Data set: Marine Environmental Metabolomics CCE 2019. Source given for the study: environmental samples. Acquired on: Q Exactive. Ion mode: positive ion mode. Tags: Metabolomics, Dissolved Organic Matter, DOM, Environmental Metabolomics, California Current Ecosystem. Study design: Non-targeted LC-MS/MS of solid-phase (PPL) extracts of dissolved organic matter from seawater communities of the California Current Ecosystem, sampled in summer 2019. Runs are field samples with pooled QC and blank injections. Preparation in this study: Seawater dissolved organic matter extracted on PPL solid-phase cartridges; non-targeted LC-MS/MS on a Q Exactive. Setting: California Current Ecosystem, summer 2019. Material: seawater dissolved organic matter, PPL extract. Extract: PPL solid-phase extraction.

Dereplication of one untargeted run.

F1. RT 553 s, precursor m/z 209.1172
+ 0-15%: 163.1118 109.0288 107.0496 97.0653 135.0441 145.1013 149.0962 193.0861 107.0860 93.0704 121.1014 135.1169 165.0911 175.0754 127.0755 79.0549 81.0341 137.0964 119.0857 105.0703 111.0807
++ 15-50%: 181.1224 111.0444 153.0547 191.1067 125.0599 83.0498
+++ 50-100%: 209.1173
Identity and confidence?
Ion formula C12H17O3+; adduct and structure open.
Peak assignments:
79.0549 = C6H7+
81.0341 = C5H5O+
83.0498 = C5H7O+
93.0704 = C7H9+
97.0653 = C6H9O+
105.0703 = C8H9+
107.0496 = C7H7O+
107.0860 = C8H11+
109.0288 = C6H5O2+
111.0444 = C6H7O2+ (C6H10O lost)
111.0807 = C7H11O+ (C5H6O2 lost)
119.0857 = C9H11+ (C3H6O3 lost)
121.1014 = C9H13+ (C3H4O3 lost)
125.0599 = C7H9O2+ (C5H8O lost)
127.0755 = C7H11O2+ (C5H6O lost)
135.0441 = C8H7O2+ (C4H10O lost)
135.1169 = C10H15+ (C2H2O3 lost)
137.0964 = C9H13O+ (C3H4O2 lost)
145.1013 = C11H13+ (CH2O2 + H2O lost)
149.0962 = C10H13O+ (C2H4O2 lost)
153.0547 = C8H9O3+ (C4H8 lost)
163.1118 = C11H15O+ (CH2O2 lost)
165.0911 = C10H13O2+ (C2H4O lost)
175.0754 = C11H11O2+ (CH6O lost)
181.1224 = C11H17O2+ (CO lost)
191.1067 = C12H15O2+ (H2O lost)
193.0861 = C11H13O3+ (CH4 lost)
209.1173 = C12H17O3+ (precursor)

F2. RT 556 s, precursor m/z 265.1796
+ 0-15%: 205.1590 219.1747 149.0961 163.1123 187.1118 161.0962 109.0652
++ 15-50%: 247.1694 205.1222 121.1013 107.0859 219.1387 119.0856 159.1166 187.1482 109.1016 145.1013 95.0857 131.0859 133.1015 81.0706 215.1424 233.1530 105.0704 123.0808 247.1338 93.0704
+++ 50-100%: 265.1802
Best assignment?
Ion formula C16H25O3+; adduct and structure open.
Peak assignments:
81.0706 = C6H9+
93.0704 = C7H9+
95.0857 = C7H11+
105.0704 = C8H9+
107.0859 = C8H11+
109.0652 = C7H9O+
109.1016 = C8H13+
119.0856 = C9H11+
121.1013 = C9H13+
123.0808 = C8H11O+
131.0859 = C10H11+
133.1015 = C10H13+
145.1013 = C11H13+
149.0961 = C10H13O+
159.1166 = C12H15+
161.0962 = C11H13O+
163.1123 = C11H15O+
187.1118 = C13H15O+ (C3H10O2 lost)
187.1482 = C14H19+ (C2H6O3 lost)
205.1222 = C13H17O2+ (C3H8O lost)
205.1590 = C14H21O+ (C2H4O2 lost)
219.1387 = C14H19O2+ (C2H6O lost)
219.1747 = C15H23O+ (CH2O2 lost)
247.1694 = C16H23O2+ (H2O lost)
265.1802 = C16H25O3+ (precursor)

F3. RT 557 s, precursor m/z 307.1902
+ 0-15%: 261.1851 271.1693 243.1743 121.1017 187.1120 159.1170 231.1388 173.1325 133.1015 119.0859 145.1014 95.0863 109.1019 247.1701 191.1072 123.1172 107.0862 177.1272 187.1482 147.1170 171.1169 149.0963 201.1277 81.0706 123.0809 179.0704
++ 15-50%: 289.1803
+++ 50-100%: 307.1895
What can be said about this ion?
Level 3: related to the [M+H]+ ion of parthenolide, C=C1C(=O)OC2C1CCC(C)=CCCC1(C)OC21, with +C3H6O (+58.0419 Da). Likely C18H26O4, observed as [M+H]+. The link is tentative.
Peak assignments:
81.0706 = C6H9+
95.0863 = C7H11+
107.0862 = C8H11+
109.1019 = C8H13+
119.0859 = C9H11+
121.1017 = C9H13+
123.0809 = C8H11O+
133.1015 = C10H13+
145.1014 = C11H13+
147.1170 = C11H15+
149.0963 = C10H13O+
159.1170 = C12H15+
171.1169 = C13H15+
177.1272 = C12H17O+
187.1120 = C13H15O+
187.1482 = C14H19+
191.1072 = C12H15O2+
201.1277 = C14H17O+
231.1388 = C15H19O2+ (C3H8O2 lost)
243.1743 = C17H23O+ (CH2O2 + H2O lost)
247.1701 = C16H23O2+ (C2H4O2 lost)
261.1851 = C17H25O2+ (CH2O2 lost)
271.1693 = C18H23O2+ (2 H2O lost)
289.1803 = C18H25O3+ (H2O lost)
307.1895 = C18H27O4+ (precursor)

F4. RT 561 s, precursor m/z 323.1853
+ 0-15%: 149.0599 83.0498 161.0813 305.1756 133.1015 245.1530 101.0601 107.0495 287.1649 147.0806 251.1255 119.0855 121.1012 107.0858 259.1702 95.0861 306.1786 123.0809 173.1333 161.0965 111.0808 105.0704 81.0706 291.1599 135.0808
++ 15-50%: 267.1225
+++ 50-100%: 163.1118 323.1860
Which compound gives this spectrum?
Ion formula C18H27O5+; adduct and structure open.
Peak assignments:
81.0706 = C6H9+
83.0498 = C5H7O+
95.0861 = C7H11+
101.0601 = C5H9O2+
105.0704 = C8H9+
107.0495 = C7H7O+
107.0858 = C8H11+
111.0808 = C7H11O+
119.0855 = C9H11+
121.1012 = C9H13+
123.0809 = C8H11O+
133.1015 = C10H13+
135.0808 = C9H11O+
147.0806 = C10H11O+
149.0599 = C9H9O2+
161.0813 = C7H13O4+
161.0965 = C11H13O+
163.1118 = C11H15O+
173.1333 = C13H17+
259.1702 = C17H23O2+ (CH2O2 + H2O lost)
287.1649 = C18H23O3+ (2 H2O lost)
291.1599 = C17H23O4+ (CH4O lost)
305.1756 = C18H25O4+ (H2O lost)
323.1860 = C18H27O5+ (precursor)

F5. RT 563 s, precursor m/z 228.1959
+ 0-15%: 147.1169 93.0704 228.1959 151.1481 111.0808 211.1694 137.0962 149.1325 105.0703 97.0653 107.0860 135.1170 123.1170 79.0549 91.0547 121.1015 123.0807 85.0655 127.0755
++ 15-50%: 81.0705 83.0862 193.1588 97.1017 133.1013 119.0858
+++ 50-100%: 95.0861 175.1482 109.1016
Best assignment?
Ion formula C13H26NO2+; adduct and structure open. Class: Fatty Acyls.
Peak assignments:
79.0549 = C6H7+
81.0705 = C6H9+
83.0862 = C6H11+
85.0655 = C5H9O+
91.0547 = C7H7+
93.0704 = C7H9+
95.0861 = C7H11+
97.0653 = C6H9O+
97.1017 = C7H13+
105.0703 = C8H9+
107.0860 = C8H11+
109.1016 = C8H13+
111.0808 = C7H11O+
119.0858 = C9H11+
121.1015 = C9H13+
123.0807 = C8H11O+
123.1170 = C9H15+
127.0755 = C7H11O2+
133.1013 = C10H13+ (C3H13NO2 lost)
135.1170 = C10H15+ (C3H11NO2 lost)
147.1169 = C11H15+ (C2H11NO2 lost)
149.1325 = C11H17+ (C2H9NO2 lost)
151.1481 = C11H19+ (C2H7NO2 lost)
175.1482 = C13H19+ (2 H2O + NH3 lost)
193.1588 = C13H21O+ (H2O + NH3 lost)
211.1694 = C13H23O2+ (NH3 lost)
228.1959 = C13H26NO2+ (precursor)

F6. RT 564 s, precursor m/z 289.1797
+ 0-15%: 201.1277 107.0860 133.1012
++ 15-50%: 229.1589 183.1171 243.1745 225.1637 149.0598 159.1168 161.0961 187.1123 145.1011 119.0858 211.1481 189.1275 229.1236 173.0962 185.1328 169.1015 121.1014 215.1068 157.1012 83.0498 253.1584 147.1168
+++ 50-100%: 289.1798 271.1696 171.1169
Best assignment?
Ion formula C18H25O3+; adduct and structure open.
Peak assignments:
83.0498 = C5H7O+
107.0860 = C8H11+
119.0858 = C9H11+
121.1014 = C9H13+
133.1012 = C10H13+
145.1011 = C11H13+
147.1168 = C11H15+
149.0598 = C9H9O2+
157.1012 = C12H13+
159.1168 = C12H15+
161.0961 = C11H13O+
169.1015 = C13H13+
171.1169 = C13H15+
183.1171 = C14H15+
185.1328 = C14H17+
187.1123 = C13H15O+
189.1275 = C13H17O+
201.1277 = C14H17O+ (C4H8O2 lost)
211.1481 = C16H19+ (C2H6O3 lost)
215.1068 = C14H15O2+ (C4H10O lost)
225.1637 = C17H21+ (CH2O2 + H2O lost)
229.1236 = C15H17O2+ (C3H8O lost)
229.1589 = C16H21O+ (C2H4O2 lost)
243.1745 = C17H23O+ (CH2O2 lost)
271.1696 = C18H23O2+ (H2O lost)
289.1798 = C18H25O3+ (precursor)

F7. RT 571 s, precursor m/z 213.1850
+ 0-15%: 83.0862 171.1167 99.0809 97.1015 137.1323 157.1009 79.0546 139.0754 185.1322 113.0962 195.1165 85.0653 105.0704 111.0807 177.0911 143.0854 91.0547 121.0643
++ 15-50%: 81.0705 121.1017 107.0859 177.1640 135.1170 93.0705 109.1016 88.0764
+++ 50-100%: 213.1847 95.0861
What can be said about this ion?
Ion formula C13H25O2+; adduct and structure open.
Peak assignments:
79.0546 = C6H7+
81.0705 = C6H9+
83.0862 = C6H11+
85.0653 = C5H9O+
91.0547 = C7H7+
93.0705 = C7H9+
95.0861 = C7H11+
97.1015 = C7H13+
99.0809 = C6H11O+
105.0704 = C8H9+
107.0859 = C8H11+
109.1016 = C8H13+
111.0807 = C7H11O+
113.0962 = C7H13O+
135.1170 = C10H15+ (C3H10O2 lost)
137.1323 = C10H17+ (C3H8O2 lost)
177.1640 = C13H21+ (2 H2O lost)
213.1847 = C13H25O2+ (precursor)

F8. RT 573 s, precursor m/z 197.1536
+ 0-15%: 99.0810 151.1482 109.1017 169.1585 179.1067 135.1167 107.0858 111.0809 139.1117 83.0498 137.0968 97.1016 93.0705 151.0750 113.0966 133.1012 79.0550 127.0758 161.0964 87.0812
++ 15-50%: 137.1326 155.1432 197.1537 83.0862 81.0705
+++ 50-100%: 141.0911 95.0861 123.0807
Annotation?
Ion formula C12H21O2+; adduct and structure open.
Peak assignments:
81.0705 = C6H9+
83.0862 = C6H11+
95.0861 = C7H11+
99.0810 = C6H11O+ (C6H10O lost)
109.1017 = C8H13+ (C4H8O2 lost)
123.0807 = C8H11O+ (C4H10O lost)
137.1326 = C10H17+ (C2H4O2 lost)
141.0911 = C8H13O2+ (C4H8 lost)
151.1482 = C11H19+ (CH2O2 lost)
155.1432 = C10H19O+ (C2H2O lost)
197.1537 = C12H21O2+ (precursor)

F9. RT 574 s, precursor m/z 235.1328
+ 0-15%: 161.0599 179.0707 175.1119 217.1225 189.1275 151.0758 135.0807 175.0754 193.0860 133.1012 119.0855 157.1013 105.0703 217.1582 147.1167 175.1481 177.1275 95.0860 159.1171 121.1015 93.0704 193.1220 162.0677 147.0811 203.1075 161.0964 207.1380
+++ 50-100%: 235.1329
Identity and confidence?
Ion formula C14H19O3+; adduct and structure open.
Peak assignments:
93.0704 = C7H9+
95.0860 = C7H11+
105.0703 = C8H9+
119.0855 = C9H11+
121.1015 = C9H13+
133.1012 = C10H13+
135.0807 = C9H11O+
147.0811 = C10H11O+ (C4H8O2 lost)
147.1167 = C11H15+ (C3H4O3 lost)
151.0758 = C9H11O2+ (C5H8O lost)
157.1013 = C12H13+ (C2H6O3 lost)
159.1171 = C12H15+ (C2H4O3 lost)
161.0599 = C10H9O2+ (C4H10O lost)
161.0964 = C11H13O+ (C3H6O2 lost)
162.0677 = C10H10O2+•
175.0754 = C11H11O2+ (C3H8O lost)
175.1119 = C12H15O+ (C2H4O2 lost)
177.1275 = C12H17O+ (C2H2O2 lost)
179.0707 = C10H11O3+ (C4H8 lost)
189.1275 = C13H17O+ (CH2O2 lost)
193.0860 = C11H13O3+ (C3H6 lost)
203.1075 = C13H15O2+ (CH4O lost)
207.1380 = C13H19O2+ (CO lost)
217.1225 = C14H17O2+ (H2O lost)
235.1329 = C14H19O3+ (precursor)

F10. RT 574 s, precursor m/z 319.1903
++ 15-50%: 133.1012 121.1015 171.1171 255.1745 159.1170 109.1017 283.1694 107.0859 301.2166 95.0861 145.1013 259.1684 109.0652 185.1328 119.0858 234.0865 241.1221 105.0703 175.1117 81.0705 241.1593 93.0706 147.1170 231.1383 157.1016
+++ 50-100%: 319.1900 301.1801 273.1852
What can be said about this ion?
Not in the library, but it fragments like parthenolide (C=C1C(=O)OC2C1CCC(C)=CCCC1(C)OC21) offset by +70.0419 = +C4H6O. That gives C19H26O4 ([M+H]+). Treat the relationship as a lead only.
Peak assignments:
81.0705 = C6H9+
93.0706 = C7H9+
95.0861 = C7H11+
105.0703 = C8H9+
107.0859 = C8H11+
109.0652 = C7H9O+
109.1017 = C8H13+
119.0858 = C9H11+
121.1015 = C9H13+
133.1012 = C10H13+
145.1013 = C11H13+
147.1170 = C11H15+
157.1016 = C12H13+
159.1170 = C12H15+
171.1171 = C13H15+
175.1117 = C12H15O+
185.1328 = C14H17+
231.1383 = C15H19O2+ (C4H8O2 lost)
241.1593 = C17H21O+ (C2H6O3 lost)
255.1745 = C18H23O+ (CH2O2 + H2O lost)
273.1852 = C18H25O2+ (CH2O2 lost)
283.1694 = C19H23O2+ (2 H2O lost)
301.1801 = C19H25O3+ (H2O lost)
319.1900 = C19H27O4+ (precursor)

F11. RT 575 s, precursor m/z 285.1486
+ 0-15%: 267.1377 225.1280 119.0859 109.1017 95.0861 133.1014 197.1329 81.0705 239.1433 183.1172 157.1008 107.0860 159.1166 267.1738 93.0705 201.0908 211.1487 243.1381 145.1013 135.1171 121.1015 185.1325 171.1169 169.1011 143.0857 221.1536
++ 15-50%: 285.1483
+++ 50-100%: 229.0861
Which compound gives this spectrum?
Ion formula C18H21O3+; adduct and structure open.
Peak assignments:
95.0861 = C7H11+
109.1017 = C8H13+
119.0859 = C9H11+
133.1014 = C10H13+
197.1329 = C15H17+ (C3H4O3 lost)
225.1280 = C16H17O+ (C2H4O2 lost)
229.0861 = C14H13O3+ (C4H8 lost)
285.1483 = C18H21O3+ (precursor)

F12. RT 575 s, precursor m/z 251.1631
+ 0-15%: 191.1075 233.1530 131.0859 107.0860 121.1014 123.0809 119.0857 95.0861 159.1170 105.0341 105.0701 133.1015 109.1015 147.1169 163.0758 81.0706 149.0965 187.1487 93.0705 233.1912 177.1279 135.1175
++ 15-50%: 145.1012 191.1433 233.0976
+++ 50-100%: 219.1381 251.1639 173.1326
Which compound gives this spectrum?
Ion C15H23O3+, likely [M+H]+ of C15H22O3; structure open.
Peak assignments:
81.0706 = C6H9+
93.0705 = C7H9+
95.0861 = C7H11+
105.0341 = C7H5O+
105.0701 = C8H9+
107.0860 = C8H11+
109.1015 = C8H13+
119.0857 = C9H11+
121.1014 = C9H13+
123.0809 = C8H11O+
131.0859 = C10H11+
133.1015 = C10H13+
135.1175 = C10H15+
145.1012 = C11H13+
147.1169 = C11H15+
149.0965 = C10H13O+
159.1170 = C12H15+ (C3H8O3 lost)
163.0758 = C10H11O2+ (C5H12O lost)
173.1326 = C13H17+ (C2H6O3 lost)
177.1279 = C12H17O+ (C3H6O2 lost)
187.1487 = C14H19+ (CH2O2 + H2O lost)
191.1075 = C12H15O2+ (C3H8O lost)
191.1433 = C13H19O+ (C2H4O2 lost)
219.1381 = C14H19O2+ (CH4O lost)
251.1639 = C15H23O3+ (precursor)

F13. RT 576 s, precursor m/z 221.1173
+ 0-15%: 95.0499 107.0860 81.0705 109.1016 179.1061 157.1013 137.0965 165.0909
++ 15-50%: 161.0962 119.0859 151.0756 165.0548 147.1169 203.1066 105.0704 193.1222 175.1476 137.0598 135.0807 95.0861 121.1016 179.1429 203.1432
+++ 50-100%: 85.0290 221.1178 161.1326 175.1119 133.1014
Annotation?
Ion formula C13H17O3+; adduct and structure open.
Peak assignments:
81.0705 = C6H9+
85.0290 = C4H5O2+
95.0499 = C6H7O+
95.0861 = C7H11+
105.0704 = C8H9+
107.0860 = C8H11+
109.1016 = C8H13+
119.0859 = C9H11+
121.1016 = C9H13+
133.1014 = C10H13+ (C3H4O3 lost)
135.0807 = C9H11O+ (C4H6O2 lost)
137.0598 = C8H9O2+ (C5H8O lost)
137.0965 = C9H13O+ (C4H4O2 lost)
147.1169 = C11H15+ (C2H2O3 lost)
151.0756 = C9H11O2+ (C4H6O lost)
157.1013 = C12H13+ (CH2O2 + H2O lost)
161.0962 = C11H13O+ (C2H4O2 lost)
165.0548 = C9H9O3+ (C4H8 lost)
165.0909 = C10H13O2+ (C3H4O lost)
175.1119 = C12H15O+ (CH2O2 lost)
193.1222 = C12H17O2+ (CO lost)
203.1066 = C13H15O2+ (H2O lost)
221.1178 = C13H17O3+ (precursor)

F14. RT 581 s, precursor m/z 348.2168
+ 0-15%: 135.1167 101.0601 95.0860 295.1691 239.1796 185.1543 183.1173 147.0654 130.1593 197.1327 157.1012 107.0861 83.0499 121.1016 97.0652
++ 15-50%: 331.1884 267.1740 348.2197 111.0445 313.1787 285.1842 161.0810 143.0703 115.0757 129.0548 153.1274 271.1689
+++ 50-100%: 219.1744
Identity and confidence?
Ion formula C20H30NO4+; adduct and structure open.
Peak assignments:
83.0499 = C5H7O+
95.0860 = C7H11+
97.0652 = C6H9O+
101.0601 = C5H9O2+
107.0861 = C8H11+
111.0445 = C6H7O2+
115.0757 = C6H11O2+
121.1016 = C9H13+
129.0548 = C6H9O3+
130.1593 = C8H20N+
135.1167 = C10H15+
143.0703 = C7H11O3+
147.0654 = C6H11O4+
153.1274 = C10H17O+
157.1012 = C12H13+
161.0810 = C7H13O4+
183.1173 = C14H15+
185.1543 = C11H21O2+
197.1327 = C15H17+
219.1744 = C15H23O+
239.1796 = C18H23+
348.2197 = C20H30NO4+ (precursor)

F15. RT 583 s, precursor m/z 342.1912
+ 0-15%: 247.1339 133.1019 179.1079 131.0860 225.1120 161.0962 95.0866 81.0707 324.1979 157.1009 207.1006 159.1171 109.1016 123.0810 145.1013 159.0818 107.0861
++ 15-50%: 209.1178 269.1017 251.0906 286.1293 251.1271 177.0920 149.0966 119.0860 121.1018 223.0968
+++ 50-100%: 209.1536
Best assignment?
Ion formula C17H28NO6+; adduct and structure open.
Peak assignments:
81.0707 = C6H9+
95.0866 = C7H11+
107.0861 = C8H11+
109.1016 = C8H13+
119.0860 = C9H11+
121.1018 = C9H13+
123.0810 = C8H11O+
131.0860 = C10H11+
133.1019 = C10H13+
145.1013 = C11H13+
149.0966 = C10H13O+
157.1009 = C12H13+
159.0818 = C11H11O+
159.1171 = C12H15+
161.0962 = C11H13O+
177.0920 = C11H13O2+
179.1079 = C11H15O2+
209.1178 = C12H17O3+
209.1536 = C13H21O2+
223.0968 = C12H15O4+
225.1120 = C12H17O4+
247.1339 = C15H19O3+ (C2H9NO3 lost)
286.1293 = C13H20NO6+ (C4H8 lost)

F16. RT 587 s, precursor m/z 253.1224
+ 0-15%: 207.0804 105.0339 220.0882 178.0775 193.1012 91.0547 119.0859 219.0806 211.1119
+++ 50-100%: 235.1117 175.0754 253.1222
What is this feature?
Ion C17H17O2+, likely [M+H]+ of C17H16O2; structure open.
Peak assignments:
105.0339 = C7H5O+
175.0754 = C11H11O2+ (C6H6 lost)
207.0804 = C15H11O+ (C2H6O lost)
235.1117 = C17H15O+ (H2O lost)
253.1222 = C17H17O2+ (precursor)

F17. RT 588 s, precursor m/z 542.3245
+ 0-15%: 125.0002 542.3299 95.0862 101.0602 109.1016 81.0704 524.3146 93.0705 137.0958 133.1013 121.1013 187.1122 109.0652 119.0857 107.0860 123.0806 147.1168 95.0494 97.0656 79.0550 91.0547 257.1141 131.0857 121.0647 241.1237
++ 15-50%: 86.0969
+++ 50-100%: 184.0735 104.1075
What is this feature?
LPC 20:5, C28H48NO7P, [M+H]+; lysophosphatidylcholine by its class-specific fragments. Double-bond position and branching are not determined.
Peak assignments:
81.0704 = C6H9+
86.0969 = C5H12N+
93.0705 = C7H9+
95.0862 = C7H11+
101.0602 = C5H9O2+
104.1075 = C5H14NO+
109.1016 = C8H13+
125.0002 = C2H6O4P+
184.0735 = C5H15NO4P+
524.3146 = C28H47NO6P+ (H2O lost)
542.3299 = C28H49NO7P+ (precursor)

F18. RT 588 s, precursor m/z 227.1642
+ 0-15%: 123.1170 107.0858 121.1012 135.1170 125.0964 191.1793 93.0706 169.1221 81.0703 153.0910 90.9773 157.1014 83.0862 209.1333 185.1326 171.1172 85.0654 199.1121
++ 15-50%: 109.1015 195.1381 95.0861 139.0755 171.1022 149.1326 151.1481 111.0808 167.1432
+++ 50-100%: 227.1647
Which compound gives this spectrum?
Ion formula C13H23O3+; adduct and structure open.
Peak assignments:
81.0703 = C6H9+
83.0862 = C6H11+
85.0654 = C5H9O+
93.0706 = C7H9+
95.0861 = C7H11+
107.0858 = C8H11+
109.1015 = C8H13+
111.0808 = C7H11O+
121.1012 = C9H13+
123.1170 = C9H15+
125.0964 = C8H13O+
135.1170 = C10H15+ (C3H8O3 lost)
139.0755 = C8H11O2+ (C5H12O lost)
149.1326 = C11H17+ (C2H6O3 lost)
151.1481 = C11H19+ (C2H4O3 lost)
153.0910 = C9H13O2+ (C4H10O lost)
157.1014 = C12H13+ (CH10O3 lost)
167.1432 = C11H19O+ (C2H4O2 lost)
169.1221 = C10H17O2+ (C3H6O lost)
171.1022 = C9H15O3+ (C4H8 lost)
195.1381 = C12H19O2+ (CH4O lost)
227.1647 = C13H23O3+ (precursor)

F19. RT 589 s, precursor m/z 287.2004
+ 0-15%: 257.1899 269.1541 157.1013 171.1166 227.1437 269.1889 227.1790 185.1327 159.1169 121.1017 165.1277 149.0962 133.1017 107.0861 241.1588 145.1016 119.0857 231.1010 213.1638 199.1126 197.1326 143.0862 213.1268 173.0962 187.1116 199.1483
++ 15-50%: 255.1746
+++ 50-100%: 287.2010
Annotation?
Ion formula C19H27O2+; adduct and structure open.
Peak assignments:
107.0861 = C8H11+
119.0857 = C9H11+
121.1017 = C9H13+
133.1017 = C10H13+
143.0862 = C11H11+
145.1016 = C11H13+
149.0962 = C10H13O+
157.1013 = C12H13+
159.1169 = C12H15+
165.1277 = C11H17O+
171.1166 = C13H15+
185.1327 = C14H17+
187.1116 = C13H15O+
197.1326 = C15H17+ (C4H10O2 lost)
199.1126 = C14H15O+ (C5H12O lost)
199.1483 = C15H19+ (C4H8O2 lost)
213.1638 = C16H21+ (C3H6O2 lost)
227.1437 = C16H19O+ (C3H8O lost)
241.1588 = C17H21O+ (C2H6O lost)
255.1746 = C18H23O+ (CH4O lost)
287.2010 = C19H27O2+ (precursor)

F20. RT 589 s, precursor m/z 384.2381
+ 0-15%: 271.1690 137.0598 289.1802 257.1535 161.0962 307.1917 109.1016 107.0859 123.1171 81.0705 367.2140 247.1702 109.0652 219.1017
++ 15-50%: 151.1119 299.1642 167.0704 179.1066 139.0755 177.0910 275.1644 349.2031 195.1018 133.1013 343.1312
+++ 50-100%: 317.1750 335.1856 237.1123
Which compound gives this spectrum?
Ion C20H34NO6+, likely [M+NH4]+ of C20H30O6; structure open.
Peak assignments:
81.0705 = C6H9+
107.0859 = C8H11+
109.0652 = C7H9O+
109.1016 = C8H13+
123.1171 = C9H15+
133.1013 = C10H13+
137.0598 = C8H9O2+
139.0755 = C8H11O2+
151.1119 = C10H15O+
161.0962 = C11H13O+
167.0704 = C9H11O3+
177.0910 = C11H13O2+
179.1066 = C11H15O2+
195.1018 = C11H15O3+
237.1123 = C13H17O4+
247.1702 = C16H23O2+
275.1644 = C17H23O3+
289.1802 = C18H25O3+ (C2H9NO3 lost)
307.1917 = C18H27O4+ (C2H7NO2 lost)
317.1750 = C19H25O4+ (CH9NO2 lost)
335.1856 = C19H27O5+ (CH7NO lost)
349.2031 = C20H29O5+ (H2O + NH3 lost)
367.2140 = C20H31O6+ (NH3 lost)

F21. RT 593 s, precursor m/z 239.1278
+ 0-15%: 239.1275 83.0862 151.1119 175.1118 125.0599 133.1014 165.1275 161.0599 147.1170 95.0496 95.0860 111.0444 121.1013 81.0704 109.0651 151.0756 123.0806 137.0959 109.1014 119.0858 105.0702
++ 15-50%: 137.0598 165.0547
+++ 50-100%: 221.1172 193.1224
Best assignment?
Ion C13H19O4+, likely [M+H]+ of C13H18O4; structure open.
Peak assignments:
83.0862 = C6H11+
125.0599 = C7H9O2+
137.0598 = C8H9O2+
151.1119 = C10H15O+ (C3H4O3 lost)
165.0547 = C9H9O3+ (C4H10O lost)
175.1118 = C12H15O+ (CH2O2 + H2O lost)
193.1224 = C12H17O2+ (CH2O2 lost)
221.1172 = C13H17O3+ (H2O lost)
239.1275 = C13H19O4+ (precursor)

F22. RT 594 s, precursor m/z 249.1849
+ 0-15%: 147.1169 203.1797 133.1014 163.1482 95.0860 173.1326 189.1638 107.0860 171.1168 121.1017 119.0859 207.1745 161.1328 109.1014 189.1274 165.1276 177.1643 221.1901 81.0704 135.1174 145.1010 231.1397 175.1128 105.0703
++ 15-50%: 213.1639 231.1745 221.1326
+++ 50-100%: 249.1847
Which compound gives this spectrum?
Ion formula C16H25O2+; adduct and structure open.
Peak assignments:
81.0704 = C6H9+
95.0860 = C7H11+
105.0703 = C8H9+
107.0860 = C8H11+
109.1014 = C8H13+
119.0859 = C9H11+
121.1017 = C9H13+
133.1014 = C10H13+
135.1174 = C10H15+
145.1010 = C11H13+
147.1169 = C11H15+
161.1328 = C12H17+ (C4H8O2 lost)
163.1482 = C12H19+ (C4H6O2 lost)
165.1276 = C11H17O+ (C5H8O lost)
171.1168 = C13H15+ (C3H10O2 lost)
173.1326 = C13H17+ (C3H8O2 lost)
175.1128 = C12H15O+ (C4H10O lost)
177.1643 = C13H21+ (C3H4O2 lost)
189.1274 = C13H17O+ (C3H8O lost)
189.1638 = C14H21+ (C2H4O2 lost)
203.1797 = C15H23+ (CH2O2 lost)
207.1745 = C14H23O+ (C2H2O lost)
213.1639 = C16H21+ (2 H2O lost)
221.1901 = C15H25O+ (CO lost)
231.1745 = C16H23O+ (H2O lost)
249.1847 = C16H25O2+ (precursor)
